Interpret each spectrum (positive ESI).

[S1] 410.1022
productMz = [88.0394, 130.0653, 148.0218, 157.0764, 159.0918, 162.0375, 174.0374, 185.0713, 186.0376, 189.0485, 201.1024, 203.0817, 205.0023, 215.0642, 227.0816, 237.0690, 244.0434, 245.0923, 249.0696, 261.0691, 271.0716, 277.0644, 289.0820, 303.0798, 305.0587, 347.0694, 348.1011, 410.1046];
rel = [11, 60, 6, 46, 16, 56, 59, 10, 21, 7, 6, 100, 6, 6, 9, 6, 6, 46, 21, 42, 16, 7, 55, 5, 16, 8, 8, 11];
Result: Likely formula C17H19N3O7S ([M+H]+, ion C17H20N3O7S+). Class: Carboxylic acids and derivatives. Estimated probability 0.92. Eluted at 15.6 min.
Candidates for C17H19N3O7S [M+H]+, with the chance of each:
  NC(CSc1[nH]c2ccccc2c1CC(NC(=O)CC(=O)O)C(=O)O)C(=O)O (in silico) 0.07
  CC(=O)NC(Cc1c(SCC(N)C(=O)O)[nH]c2ccccc12)(C(=O)O)C(=O)O (in silico) 0.03
  something else 0.90
Annotated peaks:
  410.1046: precursor
  348.1011: C16H18N3O4S+ (CH2O3 lost)
  347.0694: C16H15N2O5S+ (CH5NO2 lost)
  305.0587: C14H13N2O4S+ (C3H7NO3 lost)
  303.0798: C15H15N2O3S+ (C2H5NO4 lost)
  289.0820: C14H13N2O5+ (C3H7NO2S lost)
  277.0644: C13H13N2O3S+ (C4H7NO4 lost)
  271.0716: C14H11N2O4+ (C3H9NO3S lost)
  261.0691: C13H13N2O2S+ (C4H7NO5 lost)
  249.0696: C12H13N2O2S+ (C5H7NO5 lost)
  245.0923: C13H13N2O3+ (C4H7NO4S lost)
  244.0434: C13H10NO2S+ (C4H10N2O5 lost)
  237.0690: C11H13N2O2S+ (C6H7NO5 lost)
  227.0816: C13H11N2O2+ (C4H9NO5S lost)
  215.0642: C12H11N2S+ (C5H9NO7 lost)
  203.0817: C11H11N2O2+
  201.1024: C12H13N2O+
  189.0485: C10H9N2S+
  186.0376: C11H8NS+
  185.0713: C11H9N2O+
  174.0374: C10H8NS+
  162.0375: C9H8NS+
  159.0918: C10H11N2+
  157.0764: C10H9N2+
  148.0218: C8H6NS+
  130.0653: C9H8N+
  88.0394: C3H6NO2+

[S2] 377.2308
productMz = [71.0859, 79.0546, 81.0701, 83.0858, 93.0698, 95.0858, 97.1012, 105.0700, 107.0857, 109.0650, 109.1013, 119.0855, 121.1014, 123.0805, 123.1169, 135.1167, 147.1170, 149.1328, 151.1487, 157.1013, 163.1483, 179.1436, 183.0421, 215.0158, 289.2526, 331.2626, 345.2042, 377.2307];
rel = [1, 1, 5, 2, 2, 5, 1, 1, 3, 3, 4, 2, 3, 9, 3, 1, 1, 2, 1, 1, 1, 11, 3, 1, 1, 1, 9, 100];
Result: Composition C20H34NaO5+; not identified further. This ion alone may not settle the call. Estimated probability 0.91. Eluted at 12.7 min.
Annotated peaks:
  377.2307: precursor
  345.2042: C19H30NaO4+ (CH4O lost)
  179.1436: C12H19O+ (C8H15NaO4 lost)
  163.1483: C12H19+
  157.1013: C12H13+
  151.1487: C11H19+
  149.1328: C11H17+
  147.1170: C11H15+
  135.1167: C10H15+
  123.1169: C9H15+
  123.0805: C8H11O+
  121.1014: C9H13+
  119.0855: C9H11+
  109.1013: C8H13+
  109.0650: C7H9O+
  107.0857: C8H11+
  105.0700: C8H9+
  97.1012: C7H13+
  95.0858: C7H11+
  93.0698: C7H9+
  83.0858: C6H11+
  81.0701: C6H9+
  79.0546: C6H7+
  71.0859: C5H11+

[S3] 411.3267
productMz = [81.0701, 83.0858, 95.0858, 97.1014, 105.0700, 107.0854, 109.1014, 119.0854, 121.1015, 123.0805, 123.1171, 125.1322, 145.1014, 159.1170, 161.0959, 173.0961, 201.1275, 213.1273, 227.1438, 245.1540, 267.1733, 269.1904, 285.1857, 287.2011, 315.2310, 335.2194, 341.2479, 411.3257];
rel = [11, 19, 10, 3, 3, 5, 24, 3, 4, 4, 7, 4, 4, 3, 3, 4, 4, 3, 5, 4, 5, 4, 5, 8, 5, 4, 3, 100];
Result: Likely formula C28H42O2 ([M+H]+, ion C28H43O2+). Class: Steroids and steroid derivatives. Estimated probability 0.79. Eluted at 12.1 min.
Candidates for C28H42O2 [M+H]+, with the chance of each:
  C=C(C=CC(C)C1CCC2C3C(=O)C=C4CC(O)CCC4(C)C3CCC12C)C(C)C (in silico) 0.12
  cyathisterone, CC(C)C(C)C=CC(C)C1CCC2C3=CC(=O)C4CC(=O)CCC4(C)C3CCC21C 0.07
  something else 0.81
Annotated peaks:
  411.3257: precursor
  341.2479: C23H33O2+ (C5H10 lost)
  315.2310: C21H31O2+ (C7H12 lost)
  287.2011: C19H27O2+ (C9H16 lost)
  285.1857: C19H25O2+ (C9H18 lost)
  269.1904: C19H25O+ (C9H18O lost)
  245.1540: C16H21O2+ (C12H22 lost)
  227.1438: C16H19O+ (C12H24O lost)
  213.1273: C15H17O+ (C13H26O lost)
  201.1275: C14H17O+
  173.0961: C12H13O+
  161.0959: C11H13O+
  159.1170: C12H15+
  145.1014: C11H13+
  125.1322: C9H17+
  123.1171: C9H15+
  123.0805: C8H11O+
  121.1015: C9H13+
  119.0854: C9H11+
  109.1014: C8H13+
  107.0854: C8H11+
  105.0700: C8H9+
  97.1014: C7H13+
  95.0858: C7H11+
  83.0858: C6H11+
  81.0701: C6H9+

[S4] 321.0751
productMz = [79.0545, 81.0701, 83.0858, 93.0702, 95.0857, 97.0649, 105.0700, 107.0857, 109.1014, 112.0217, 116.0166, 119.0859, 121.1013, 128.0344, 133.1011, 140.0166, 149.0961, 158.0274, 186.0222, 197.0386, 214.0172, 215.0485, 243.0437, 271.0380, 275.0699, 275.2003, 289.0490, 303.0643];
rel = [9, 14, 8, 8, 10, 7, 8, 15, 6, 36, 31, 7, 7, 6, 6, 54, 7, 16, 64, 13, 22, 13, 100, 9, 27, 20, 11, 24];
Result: Likely formula C11H16N2O7S ([M+H]+, ion C11H17N2O7S+). Class: Carboxylic acids and derivatives. Estimated probability 0.96. Eluted at 13.5 min.
Annotated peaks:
  303.0643: C11H15N2O6S+ (H2O lost)
  289.0490: C10H13N2O6S+ (CH4O lost)
  275.0699: C10H15N2O5S+ (CH2O2 lost)
  271.0380: C10H11N2O5S+ (CH6O2 lost)
  243.0437: C9H11N2O4S+ (C2H6O3 lost)
  215.0485: C8H11N2O3S+ (C3H6O4 lost)
  214.0172: C8H8NO4S+ (C3H9NO3 lost)
  197.0386: C8H9N2O2S+ (C3H8O5 lost)
  186.0222: C7H8NO3S+ (C4H9NO4 lost)
  158.0274: C6H8NO2S+ (C5H9NO5 lost)
  149.0961: C10H13O+ (CH4N2O6S lost)
  140.0166: C6H6NOS+ (C5H11NO6 lost)
  133.1011: C10H13+ (CH4N2O7S lost)
  128.0344: C5H6NO3+ (C6H11NO4S lost)
  121.1013: C9H13+ (C2H4N2O7S lost)
  119.0859: C9H11+
  116.0166: C4H6NOS+
  112.0217: C5H6NS+
  109.1014: C8H13+
  107.0857: C8H11+
  105.0700: C8H9+
  97.0649: C6H9O+
  95.0857: C7H11+
  93.0702: C7H9+
  83.0858: C6H11+
  81.0701: C6H9+
  79.0545: C6H7+

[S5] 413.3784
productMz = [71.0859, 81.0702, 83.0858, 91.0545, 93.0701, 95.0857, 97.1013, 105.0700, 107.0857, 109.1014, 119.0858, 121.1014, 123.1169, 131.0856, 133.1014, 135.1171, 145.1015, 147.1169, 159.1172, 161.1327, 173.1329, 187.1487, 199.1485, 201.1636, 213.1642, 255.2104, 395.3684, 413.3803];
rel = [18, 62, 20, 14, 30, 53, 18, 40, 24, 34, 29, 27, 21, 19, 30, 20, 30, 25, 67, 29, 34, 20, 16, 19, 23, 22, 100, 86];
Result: Composition C29H49O+; not identified further. Class: Steroids and steroid derivatives. Estimated probability 1.00. Eluted at 13.4 min.
Annotated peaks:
  413.3803: precursor
  395.3684: C29H47+ (H2O lost)
  255.2104: C19H27+ (C10H22O lost)
  213.1642: C16H21+
  201.1636: C15H21+
  199.1485: C15H19+
  187.1487: C14H19+
  173.1329: C13H17+
  161.1327: C12H17+
  159.1172: C12H15+
  147.1169: C11H15+
  145.1015: C11H13+
  135.1171: C10H15+
  133.1014: C10H13+
  131.0856: C10H11+
  123.1169: C9H15+
  121.1014: C9H13+
  119.0858: C9H11+
  109.1014: C8H13+
  107.0857: C8H11+
  105.0700: C8H9+
  97.1013: C7H13+
  95.0857: C7H11+
  93.0701: C7H9+
  91.0545: C7H7+
  83.0858: C6H11+
  81.0702: C6H9+
  71.0859: C5H11+

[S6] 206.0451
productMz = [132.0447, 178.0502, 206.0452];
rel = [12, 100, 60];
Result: Composition C10H8NO4+; not identified further. Estimated probability 0.99. Eluted at 10.5 min.
Candidates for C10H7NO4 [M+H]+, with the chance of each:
  xanthurenic acid, O=C(O)c1cc(O)c2cccc(O)c2n1 0.21
  something else 0.79
Annotated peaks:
  206.0452: precursor
  178.0502: C9H8NO3+ (CO lost)
  132.0447: C8H6NO+ (C2H2O3 lost)

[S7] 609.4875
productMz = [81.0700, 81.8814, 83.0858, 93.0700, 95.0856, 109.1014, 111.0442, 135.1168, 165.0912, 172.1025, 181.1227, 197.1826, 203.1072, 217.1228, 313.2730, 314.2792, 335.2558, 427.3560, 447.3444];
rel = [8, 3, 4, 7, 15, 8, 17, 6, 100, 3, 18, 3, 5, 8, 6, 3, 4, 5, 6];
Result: Composition C40H65O4+; not identified further. Estimated probability 0.92. Eluted at 15.3 min.
Annotated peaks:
  427.3560: C29H47O2+ (C11H18O2 lost)
  313.2730: C19H37O3+
  217.1228: C14H17O2+
  203.1072: C13H15O2+
  181.1227: C11H17O2+
  165.0912: C10H13O2+
  135.1168: C10H15+
  111.0442: C6H7O2+
  109.1014: C8H13+
  95.0856: C7H11+
  93.0700: C7H9+
  83.0858: C6H11+
  81.0700: C6H9+

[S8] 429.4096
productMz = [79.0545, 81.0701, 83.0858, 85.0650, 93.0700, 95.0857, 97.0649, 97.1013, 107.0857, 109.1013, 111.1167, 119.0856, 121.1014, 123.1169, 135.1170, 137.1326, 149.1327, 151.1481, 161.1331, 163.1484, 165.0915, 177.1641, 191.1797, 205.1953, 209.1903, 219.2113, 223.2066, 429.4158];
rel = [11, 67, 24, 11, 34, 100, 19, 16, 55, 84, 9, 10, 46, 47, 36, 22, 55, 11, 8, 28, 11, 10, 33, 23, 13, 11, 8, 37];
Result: Likely formula C30H52O ([M+H]+, ion C30H53O+). Estimated probability 0.82. Eluted at 13.9 min.
Candidates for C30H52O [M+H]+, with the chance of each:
  Diplopterol, CC(C)(O)C1CCC2(C)C1CCC1(C)C2CCC2C3(C)CCCC(C)(C)C3CCC21C 0.11
  Ambrein, C=C1CCCC(C)(C)C1CCC(C)=CCCC1C(C)(O)CCC2C(C)(C)CCCC21C 0.05
  moretan-29-ol, CC(CO)C1CCC2(C)C1CCC1(C)C2CCC2C3(C)CCCC(C)(C)C3CCC21C 0.05
  something else 0.79
Annotated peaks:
  223.2066: C15H27O+
  219.2113: C16H27+
  209.1903: C14H25O+
  205.1953: C15H25+
  191.1797: C14H23+
  177.1641: C13H21+
  163.1484: C12H19+
  161.1331: C12H17+
  151.1481: C11H19+
  149.1327: C11H17+
  137.1326: C10H17+
  135.1170: C10H15+
  123.1169: C9H15+
  121.1014: C9H13+
  119.0856: C9H11+
  111.1167: C8H15+
  109.1013: C8H13+
  107.0857: C8H11+
  97.1013: C7H13+
  97.0649: C6H9O+
  95.0857: C7H11+
  93.0700: C7H9+
  85.0650: C5H9O+
  83.0858: C6H11+
  81.0701: C6H9+
  79.0545: C6H7+

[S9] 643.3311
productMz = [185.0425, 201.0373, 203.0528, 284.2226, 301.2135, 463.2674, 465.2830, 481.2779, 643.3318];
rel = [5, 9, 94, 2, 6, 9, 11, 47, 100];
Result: Likely formula C30H52O13 ([M+Na]+, ion C30H52NaO13+). Estimated probability 0.97. Eluted at 9.8 min.
Candidates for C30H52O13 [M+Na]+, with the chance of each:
  CCCCCC=CCC=CCCCCCCCC(=O)OC1(OC2(CO)OC(CO)C(O)C2O)OC(CO)C(O)C(O)C1O 0.17
  something else 0.83
Annotated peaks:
  643.3318: precursor
  481.2779: C24H42NaO8+ (C6H10O5 lost)
  465.2830: C24H42NaO7+ (C6H10O6 lost)
  463.2674: C24H40NaO7+ (C6H12O6 lost)
  301.2135: C18H30NaO2+
  203.0528: C6H12NaO6+
  201.0373: C6H10NaO6+
  185.0425: C6H10NaO5+

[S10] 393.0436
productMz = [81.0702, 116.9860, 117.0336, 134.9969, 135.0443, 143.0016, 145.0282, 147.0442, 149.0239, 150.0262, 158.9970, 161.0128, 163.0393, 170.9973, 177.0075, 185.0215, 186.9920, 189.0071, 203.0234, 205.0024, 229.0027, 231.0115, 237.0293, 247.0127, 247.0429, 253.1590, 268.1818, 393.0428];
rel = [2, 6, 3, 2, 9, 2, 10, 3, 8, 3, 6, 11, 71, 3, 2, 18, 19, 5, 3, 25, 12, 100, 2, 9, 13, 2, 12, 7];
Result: Likely formula C15H14O11 ([M+Na]+, ion C15H14NaO11+). Estimated probability 0.90. Eluted at 15.6 min.
Candidates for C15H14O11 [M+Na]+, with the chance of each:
  2-O-Caffeoylhydroxycitric acid, O=C(O)CC(O)(C(=O)O)C(OC(=O)C=Cc1ccc(O)c(O)c1)C(=O)O 0.30
  something else 0.70
Annotated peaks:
  393.0428: precursor
  231.0115: C6H8NaO8+ (C9H6O3 lost)
  185.0215: C9H6NaO3+
  163.0393: C9H7O3+
  149.0239: C8H5O3+
  145.0282: C9H5O2+
  135.0443: C8H7O2+

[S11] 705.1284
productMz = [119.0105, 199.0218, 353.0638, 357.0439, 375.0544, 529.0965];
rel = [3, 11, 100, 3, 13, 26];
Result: Composition C29H30NaO19+; not identified further. Class: Flavonoids. Estimated probability 0.98. Eluted at 10.1 min.
Annotated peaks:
  529.0965: C23H22NaO13+ (C6H8O6 lost)
  375.0544: C12H16NaO12+
  353.0638: C17H14NaO7+
  199.0218: C6H8NaO6+

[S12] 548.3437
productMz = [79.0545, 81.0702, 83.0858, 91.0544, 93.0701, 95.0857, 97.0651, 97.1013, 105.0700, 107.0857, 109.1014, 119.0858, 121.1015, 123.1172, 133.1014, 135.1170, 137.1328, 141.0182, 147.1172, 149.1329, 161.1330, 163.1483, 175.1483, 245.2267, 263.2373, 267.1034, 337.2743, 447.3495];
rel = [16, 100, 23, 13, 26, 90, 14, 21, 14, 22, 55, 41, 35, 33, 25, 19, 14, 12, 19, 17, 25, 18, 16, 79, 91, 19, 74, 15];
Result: Likely formula C27H46O10 ([M+NH4]+, ion C27H50NO10+). Class: Fatty Acyls. Estimated probability 0.92. Eluted at 13.1 min.
Annotated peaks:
  337.2743: C21H37O3+
  263.2373: C18H31O+
  245.2267: C18H29+
  175.1483: C13H19+
  163.1483: C12H19+
  161.1330: C12H17+
  149.1329: C11H17+
  147.1172: C11H15+
  141.0182: C6H5O4+
  137.1328: C10H17+
  135.1170: C10H15+
  133.1014: C10H13+
  123.1172: C9H15+
  121.1015: C9H13+
  119.0858: C9H11+
  109.1014: C8H13+
  107.0857: C8H11+
  105.0700: C8H9+
  97.1013: C7H13+
  97.0651: C6H9O+
  95.0857: C7H11+
  93.0701: C7H9+
  91.0544: C7H7+
  83.0858: C6H11+
  81.0702: C6H9+
  79.0545: C6H7+

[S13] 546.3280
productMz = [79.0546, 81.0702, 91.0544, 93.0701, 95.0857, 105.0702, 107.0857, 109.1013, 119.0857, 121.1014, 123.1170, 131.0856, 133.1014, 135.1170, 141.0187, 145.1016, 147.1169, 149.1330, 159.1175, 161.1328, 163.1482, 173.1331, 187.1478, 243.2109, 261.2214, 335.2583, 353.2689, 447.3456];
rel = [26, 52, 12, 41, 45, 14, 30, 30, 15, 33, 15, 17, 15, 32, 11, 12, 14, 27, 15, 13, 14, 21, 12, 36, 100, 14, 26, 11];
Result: Likely formula C27H44O10 ([M+NH4]+, ion C27H48NO10+). Class: Fatty Acyls. Estimated probability 0.99. Eluted at 11.4 min.
Candidates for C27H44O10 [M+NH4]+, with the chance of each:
  CCC=CCC=CCC=CCCCCCCCC(=O)OCC(O)COC1OC(C(=O)O)C(O)C(O)C1O (in silico) 0.13
  something else 0.87
Annotated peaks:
  353.2689: C21H37O4+ (C6H11NO6 lost)
  335.2583: C21H35O3+
  261.2214: C18H29O+
  243.2109: C18H27+
  187.1478: C14H19+
  173.1331: C13H17+
  163.1482: C12H19+
  161.1328: C12H17+
  159.1175: C12H15+
  149.1330: C11H17+
  147.1169: C11H15+
  145.1016: C11H13+
  141.0187: C6H5O4+
  135.1170: C10H15+
  133.1014: C10H13+
  131.0856: C10H11+
  123.1170: C9H15+
  121.1014: C9H13+
  119.0857: C9H11+
  109.1013: C8H13+
  107.0857: C8H11+
  105.0702: C8H9+
  95.0857: C7H11+
  93.0701: C7H9+
  91.0544: C7H7+
  81.0702: C6H9+
  79.0546: C6H7+

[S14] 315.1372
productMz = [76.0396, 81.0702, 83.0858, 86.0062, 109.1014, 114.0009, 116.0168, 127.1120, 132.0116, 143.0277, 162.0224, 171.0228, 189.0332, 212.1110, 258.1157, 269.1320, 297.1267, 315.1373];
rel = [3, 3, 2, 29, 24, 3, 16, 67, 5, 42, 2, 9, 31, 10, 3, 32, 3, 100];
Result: Formula only (level 4): C14H22N2O4S, [M+H]+. Eluted at 12.5 min.
Annotated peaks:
  315.1373: precursor
  297.1267: C14H21N2O3S+ (H2O lost)
  269.1320: C13H21N2O2S+ (CH2O2 lost)
  258.1157: C12H20NO3S+ (C2H3NO lost)
  212.1110: C11H18NOS+ (C3H5NO3 lost)
  189.0332: C6H9N2O3S+ (C8H14O lost)
  143.0277: C5H7N2OS+ (C9H16O3 lost)
  132.0116: C4H6NO2S+ (C10H17NO2 lost)
  127.1120: C8H15O+ (C6H8N2O3S lost)
  116.0168: C4H6NOS+ (C10H17NO3 lost)
  114.0009: C4H4NOS+
  109.1014: C8H13+
  86.0062: C3H4NS+
  76.0396: C2H6NO2+

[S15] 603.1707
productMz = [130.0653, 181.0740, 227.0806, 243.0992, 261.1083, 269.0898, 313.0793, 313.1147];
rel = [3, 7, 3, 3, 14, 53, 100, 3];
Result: Composition C28H28N4NaO10+; not identified further. Class: Carboxylic acids and derivatives. Estimated probability 0.95. Eluted at 15.7 min.
Annotated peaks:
  261.1083: C10H17N2O6+
  181.0740: C10H10N2Na+

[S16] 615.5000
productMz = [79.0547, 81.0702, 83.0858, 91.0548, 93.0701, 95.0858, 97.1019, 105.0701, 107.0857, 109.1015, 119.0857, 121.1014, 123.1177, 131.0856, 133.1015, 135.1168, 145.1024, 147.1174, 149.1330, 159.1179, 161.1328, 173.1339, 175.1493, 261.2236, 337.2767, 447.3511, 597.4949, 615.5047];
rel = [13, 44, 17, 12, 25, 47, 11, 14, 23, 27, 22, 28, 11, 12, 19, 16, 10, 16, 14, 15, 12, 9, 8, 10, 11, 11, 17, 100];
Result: Level 3: related to DG 36:6, with +H2 (+2.0157 Da). So [M+H]+ of C39H66O5. Likely change: two more hydrogens (a reduced form). The link is tentative. Eluted at 12.7 min.
Annotated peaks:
  615.5047: precursor
  175.1493: C13H19+
  161.1328: C12H17+
  159.1179: C12H15+
  149.1330: C11H17+
  147.1174: C11H15+
  145.1024: C11H13+
  135.1168: C10H15+
  133.1015: C10H13+
  131.0856: C10H11+
  123.1177: C9H15+
  121.1014: C9H13+
  119.0857: C9H11+
  109.1015: C8H13+
  107.0857: C8H11+
  105.0701: C8H9+
  97.1019: C7H13+
  95.0858: C7H11+
  93.0701: C7H9+
  91.0548: C7H7+
  83.0858: C6H11+
  81.0702: C6H9+
  79.0547: C6H7+

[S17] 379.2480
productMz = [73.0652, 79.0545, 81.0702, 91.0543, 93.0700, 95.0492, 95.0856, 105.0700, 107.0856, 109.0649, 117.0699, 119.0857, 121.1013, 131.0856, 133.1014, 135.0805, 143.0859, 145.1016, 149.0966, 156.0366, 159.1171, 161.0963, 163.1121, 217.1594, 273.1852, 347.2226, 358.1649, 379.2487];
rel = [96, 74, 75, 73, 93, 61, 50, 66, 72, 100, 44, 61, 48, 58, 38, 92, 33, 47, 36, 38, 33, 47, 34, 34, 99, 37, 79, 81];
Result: Composition C22H35O5+; not identified further. Estimated probability 1.00. Eluted at 11.1 min.
Annotated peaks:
  379.2487: precursor
  347.2226: C21H31O4+ (CH4O lost)
  273.1852: C18H25O2+ (C4H10O3 lost)
  217.1594: C15H21O+ (C7H14O4 lost)
  163.1121: C11H15O+
  161.0963: C11H13O+
  159.1171: C12H15+
  149.0966: C10H13O+
  145.1016: C11H13+
  143.0859: C11H11+
  135.0805: C9H11O+
  133.1014: C10H13+
  131.0856: C10H11+
  121.1013: C9H13+
  119.0857: C9H11+
  117.0699: C9H9+
  109.0649: C7H9O+
  107.0856: C8H11+
  105.0700: C8H9+
  95.0856: C7H11+
  95.0492: C6H7O+
  93.0700: C7H9+
  91.0543: C7H7+
  81.0702: C6H9+
  79.0545: C6H7+
  73.0652: C4H9O+

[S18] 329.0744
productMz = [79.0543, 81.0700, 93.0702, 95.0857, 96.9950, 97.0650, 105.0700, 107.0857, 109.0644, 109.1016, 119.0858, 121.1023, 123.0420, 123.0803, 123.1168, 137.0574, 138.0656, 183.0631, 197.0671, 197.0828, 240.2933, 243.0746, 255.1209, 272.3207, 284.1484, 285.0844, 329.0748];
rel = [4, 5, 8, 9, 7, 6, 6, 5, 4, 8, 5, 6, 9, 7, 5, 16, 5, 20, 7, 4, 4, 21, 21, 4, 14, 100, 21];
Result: Likely formula C14H14N2O6 ([M+Na]+, ion C14H14N2NaO6+). Estimated probability 0.91. Eluted at 14.0 min.
Annotated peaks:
  329.0748: precursor
  285.0844: C13H14N2NaO4+ (CO2 lost)
  243.0746: C11H12N2NaO3+ (C3H2O3 lost)
  137.0574: C6H10NaO2+ (C8H4N2O4 lost)
  123.0803: C8H11O+
  123.0420: C5H8NaO2+
  119.0858: C9H11+
  109.0644: C7H9O+
  107.0857: C8H11+
  105.0700: C8H9+
  97.0650: C6H9O+
  95.0857: C7H11+
  93.0702: C7H9+
  81.0700: C6H9+

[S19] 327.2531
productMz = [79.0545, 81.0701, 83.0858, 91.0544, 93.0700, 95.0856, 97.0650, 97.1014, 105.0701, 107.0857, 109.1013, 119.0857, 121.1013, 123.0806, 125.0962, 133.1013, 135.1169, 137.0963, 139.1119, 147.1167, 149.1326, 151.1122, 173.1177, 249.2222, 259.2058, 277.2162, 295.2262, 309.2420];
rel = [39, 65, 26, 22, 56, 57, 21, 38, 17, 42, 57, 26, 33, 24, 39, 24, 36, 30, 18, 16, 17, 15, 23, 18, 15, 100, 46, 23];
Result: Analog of methyl (2E,6E,10R)-10,11-dihydroxy-3,7,11-trimethyldodeca-2,6-dienoate (COC(=O)C=C(C)CCC=C(C)CCC(O)C(C)(C)O); mass difference +42.0470, +C3H6. So [M+H]+ of C19H34O4. The scaffold is a hypothesis. Eluted at 10.8 min.
Annotated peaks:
  309.2420: C19H33O3+ (H2O lost)
  295.2262: C18H31O3+ (CH4O lost)
  277.2162: C18H29O2+ (CH6O2 lost)
  259.2058: C18H27O+ (CH8O3 lost)
  249.2222: C17H29O+ (C2H6O3 lost)
  151.1122: C10H15O+ (C9H20O3 lost)
  149.1326: C11H17+ (C8H18O4 lost)
  147.1167: C11H15+ (C8H20O4 lost)
  137.0963: C9H13O+ (C10H22O3 lost)
  135.1169: C10H15+ (C9H20O4 lost)
  133.1013: C10H13+ (C9H22O4 lost)
  125.0962: C8H13O+
  123.0806: C8H11O+
  121.1013: C9H13+
  119.0857: C9H11+
  109.1013: C8H13+
  107.0857: C8H11+
  105.0701: C8H9+
  97.1014: C7H13+
  95.0856: C7H11+
  93.0700: C7H9+
  91.0544: C7H7+
  83.0858: C6H11+
  81.0701: C6H9+
  79.0545: C6H7+

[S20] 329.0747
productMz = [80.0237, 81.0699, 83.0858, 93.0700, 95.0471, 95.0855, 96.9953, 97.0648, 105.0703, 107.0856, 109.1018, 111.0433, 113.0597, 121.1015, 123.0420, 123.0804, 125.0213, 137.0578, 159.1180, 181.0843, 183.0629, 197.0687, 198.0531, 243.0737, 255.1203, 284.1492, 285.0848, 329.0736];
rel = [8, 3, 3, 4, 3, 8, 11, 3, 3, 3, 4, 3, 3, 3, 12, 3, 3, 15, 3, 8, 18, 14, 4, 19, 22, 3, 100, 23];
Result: Likely formula C14H14N2O6 ([M+Na]+, ion C14H14N2NaO6+). Estimated probability 0.93. Eluted at 13.7 min.
Annotated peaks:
  329.0736: precursor
  285.0848: C13H14N2NaO4+ (CO2 lost)
  243.0737: C11H12N2NaO3+ (C3H2O3 lost)
  198.0531: C10H9NNaO2+ (C4H5NO4 lost)
  197.0687: C10H10N2NaO+ (C4H4O5 lost)
  137.0578: C6H10NaO2+ (C8H4N2O4 lost)
  123.0420: C5H8NaO2+
  95.0855: C7H11+
  93.0700: C7H9+

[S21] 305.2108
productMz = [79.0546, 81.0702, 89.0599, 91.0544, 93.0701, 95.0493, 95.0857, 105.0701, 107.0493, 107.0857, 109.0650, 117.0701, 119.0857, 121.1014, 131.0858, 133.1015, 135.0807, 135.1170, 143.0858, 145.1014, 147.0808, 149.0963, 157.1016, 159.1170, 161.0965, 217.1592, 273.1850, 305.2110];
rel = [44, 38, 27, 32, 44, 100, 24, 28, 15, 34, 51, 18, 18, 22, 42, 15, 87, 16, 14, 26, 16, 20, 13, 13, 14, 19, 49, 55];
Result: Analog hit: Norethandrolone | CCC1(O)CCC2C3CCC4=CC(=O)CCC4C3CCC21C | [M+H]+ | delta +1.9793 | +O -CH2. Likely C19H28O3, observed as [M+H]+. The scaffold is a hypothesis. Eluted at 13.0 min.
Annotated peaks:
  305.2110: precursor
  161.0965: C11H13O+ (C8H16O2 lost)
  159.1170: C12H15+ (C7H14O3 lost)
  157.1016: C12H13+ (C7H16O3 lost)
  149.0963: C10H13O+ (C9H16O2 lost)
  147.0808: C10H11O+ (C9H18O2 lost)
  145.1014: C11H13+ (C8H16O3 lost)
  143.0858: C11H11+ (C8H18O3 lost)
  135.1170: C10H15+ (C9H14O3 lost)
  135.0807: C9H11O+ (C10H18O2 lost)
  133.1015: C10H13+ (C9H16O3 lost)
  131.0858: C10H11+ (C9H18O3 lost)
  121.1014: C9H13+ (C10H16O3 lost)
  119.0857: C9H11+ (C10H18O3 lost)
  117.0701: C9H9+ (C10H20O3 lost)
  109.0650: C7H9O+ (C12H20O2 lost)
  107.0857: C8H11+ (C11H18O3 lost)
  107.0493: C7H7O+ (C12H22O2 lost)
  105.0701: C8H9+
  95.0857: C7H11+
  95.0493: C6H7O+
  93.0701: C7H9+
  91.0544: C7H7+
  81.0702: C6H9+
  79.0546: C6H7+

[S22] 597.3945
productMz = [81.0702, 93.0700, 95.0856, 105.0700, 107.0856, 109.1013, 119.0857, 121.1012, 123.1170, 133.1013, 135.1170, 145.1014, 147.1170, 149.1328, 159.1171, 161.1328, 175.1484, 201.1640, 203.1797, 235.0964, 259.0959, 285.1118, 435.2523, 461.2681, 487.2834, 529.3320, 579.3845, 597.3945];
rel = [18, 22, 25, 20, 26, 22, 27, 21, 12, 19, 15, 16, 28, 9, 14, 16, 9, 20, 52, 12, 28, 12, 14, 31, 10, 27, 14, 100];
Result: Composition C40H53O4+; not identified further. Class: Prenol lipids. Estimated probability 0.92. Eluted at 13.5 min.
Annotated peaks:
  597.3945: precursor
  579.3845: C40H51O3+ (H2O lost)
  529.3320: C35H45O4+ (C5H8 lost)
  487.2834: C32H39O4+ (C8H14 lost)
  461.2681: C30H37O4+ (C10H16 lost)
  435.2523: C28H35O4+ (C12H18 lost)
  285.1118: C17H17O4+
  259.0959: C15H15O4+
  235.0964: C13H15O4+
  203.1797: C15H23+
  201.1640: C15H21+
  175.1484: C13H19+
  161.1328: C12H17+
  159.1171: C12H15+
  149.1328: C11H17+
  147.1170: C11H15+
  145.1014: C11H13+
  135.1170: C10H15+
  133.1013: C10H13+
  123.1170: C9H15+
  121.1012: C9H13+
  119.0857: C9H11+
  109.1013: C8H13+
  107.0856: C8H11+
  105.0700: C8H9+
  95.0856: C7H11+
  93.0700: C7H9+
  81.0702: C6H9+

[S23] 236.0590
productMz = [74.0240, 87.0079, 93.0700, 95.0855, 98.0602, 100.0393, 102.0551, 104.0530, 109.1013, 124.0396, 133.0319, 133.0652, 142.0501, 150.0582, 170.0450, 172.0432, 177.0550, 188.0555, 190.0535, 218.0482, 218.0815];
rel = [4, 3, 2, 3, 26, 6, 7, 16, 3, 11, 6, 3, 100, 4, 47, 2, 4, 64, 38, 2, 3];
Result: Likely formula C8H13NO5S ([M+H]+, ion C8H14NO5S+). Class: Carboxylic acids and derivatives. Estimated probability 1.00. Eluted at 10.9 min.
Candidates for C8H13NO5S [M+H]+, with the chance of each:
  2-[(2-carboxyacetyl)amino]-4-methylsulfanylbutanoic acid, CSCCC(NC(=O)CC(=O)O)C(=O)O (in silico) 0.14
  CSCC(NC(=O)C(C)C(=O)O)C(=O)O 0.03
  something else 0.83
Annotated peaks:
  190.0535: C7H12NO3S+ (CH2O2 lost)
  188.0555: C7H10NO5+ (CH4S lost)
  170.0450: C7H8NO4+ (CH6OS lost)
  142.0501: C6H8NO3+ (C2H6O2S lost)
  133.0319: C5H9O2S+ (C3H5NO3 lost)
  124.0396: C6H6NO2+ (C2H8O3S lost)
  104.0530: C4H10NS+ (C4H4O5 lost)
  102.0551: C4H8NO2+ (C4H6O3S lost)
  100.0393: C4H6NO2+ (C4H8O3S lost)
  98.0602: C5H8NO+ (C3H6O4S lost)

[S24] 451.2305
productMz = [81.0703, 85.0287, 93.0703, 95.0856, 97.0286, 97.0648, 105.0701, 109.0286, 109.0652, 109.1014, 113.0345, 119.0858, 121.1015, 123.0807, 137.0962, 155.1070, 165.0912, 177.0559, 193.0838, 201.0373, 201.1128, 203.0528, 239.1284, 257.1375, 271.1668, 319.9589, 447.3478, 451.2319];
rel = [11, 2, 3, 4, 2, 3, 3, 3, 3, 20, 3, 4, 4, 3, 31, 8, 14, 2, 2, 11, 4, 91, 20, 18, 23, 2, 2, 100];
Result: Likely formula C22H36O8 ([M+Na]+, ion C22H36NaO8+). Estimated probability 0.95. Eluted at 9.9 min.
Annotated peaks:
  451.2319: precursor
  271.1668: C16H24NaO2+ (C6H12O6 lost)
  239.1284: C13H19O4+
  203.0528: C6H12NaO6+
  201.1128: C10H17O4+
  201.0373: C6H10NaO6+
  165.0912: C10H13O2+
  155.1070: C9H15O2+
  137.0962: C9H13O+
  121.1015: C9H13+
  119.0858: C9H11+
  109.1014: C8H13+
  95.0856: C7H11+
  81.0703: C6H9+

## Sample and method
Study organism: Solanum lycopersicum
MS platform: Q Exactive
Method: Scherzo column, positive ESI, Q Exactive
Extract: methanol-water (1:1)
Study: Tomato Endophyte Positive Mode
Accession: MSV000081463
